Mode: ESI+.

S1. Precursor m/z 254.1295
84.0818|3 <C5H10N+>,86.0974|4,105.0707|4 <C8H9+>,107.0500|9 <C7H7O+>,109.0768|54 <C6H9N2+>,121.0768|34 <C7H9N2+>,122.0844|8 <C7H10N2+•>,130.0655|4 <C9H8N+>,138.0191|4,140.1441|2,144.0450|26 <C9H6NO+>,144.0813|3 <C10H10N+>,146.0607|15 <C9H8NO+>,148.0221|8,177.1281|4,182.0969|3 <C13H12N+ loss of C2H4N2O>,185.1656|2,192.0487|3,194.0979|5 <C14H12N+ loss of CH4N2O>,195.0926|6 <C13H11N2+ loss of C2H5NO>,211.1238|11 <C14H15N2+ loss of HNCO>,212.0829|4 <C12H10N3O+ loss of C3H6>,213.1613|12,226.1386|4,236.1185|5,237.0668|8,237.1238|3,254.1310|100 <precursor>
-> C15H16N3O+; most likely C15H15N3O as [M+H]+. No structure assigned. Estimated probability 0.83. Retention time: 4.0 min.

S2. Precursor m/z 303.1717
105.0707|4 <C8H9+>,130.0659|8 <C9H8N+>,131.0693|5,133.0763|4 <C8H9N2+>,135.0923|19 <C8H11N2+>,136.0763|4 <C8H10NO+>,147.0919|4 <C9H11N2+>,148.1001|4,163.0736|5,165.0897|5,170.0220|6,176.0951|6,195.1000|4,209.1080|5 <C14H13N2+ loss of C3H10O3>,213.1395|7 <C14H17N2+ loss of C3H6O3>,225.1395|42 <C15H17N2+ loss of C2H6O3>,237.1396|4 <C16H17N2+ loss of CH6O3>,239.1552|9 <C16H19N2+ loss of CH2O2 + H2O>,244.1337|6 <C15H18NO2+ loss of C2H5NO>,249.1397|3 <C17H17N2+ loss of 3 H2O>,255.1500|5 <C16H19N2O+ loss of CH4O2>,258.1035|14,258.1328|10,262.1275|10,267.1501|56 <C17H19N2O+ loss of 2 H2O>,285.1609|71 <C17H21N2O2+ loss of H2O>,286.0985|36,303.1712|100 <precursor>
-> C17H23N2O3+; most likely C17H22N2O3 as [M+H]+. No structure assigned. Estimated probability 0.90. Retention time: 4.0 min.

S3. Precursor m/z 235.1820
81.0707|1,86.0973|100 <C5H12N+>,95.0864|3,102.0921|8 <C5H12NO+>,105.0706|34 <C8H9+>,109.1019|2,110.0721|1,112.1128|2,120.0812|1,122.0971|53 <C8H12N+>,123.1175|3,144.0450|1,151.0762|1,151.1487|2,160.0813|2,168.1751|1,183.0973|1,218.1544|1,235.1823|25 <precursor>
-> C14H23N2O+; most likely C14H22N2O as [M+H]+. No structure assigned. Likely class: Carboxylic acids and derivatives. Estimated probability 0.97. Retention time: 4.1 min.

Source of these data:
The study covers: Epicoccum, Bacillus
Acquired on: Q Exactive
Preparation in this study: Crude extracts of 1 L cultures grown for 1 week; analysed on a Q Exactive mass spectrometer.
Material: crude extract of culture
Time: 1 week
Title: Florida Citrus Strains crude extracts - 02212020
Tags: citrus
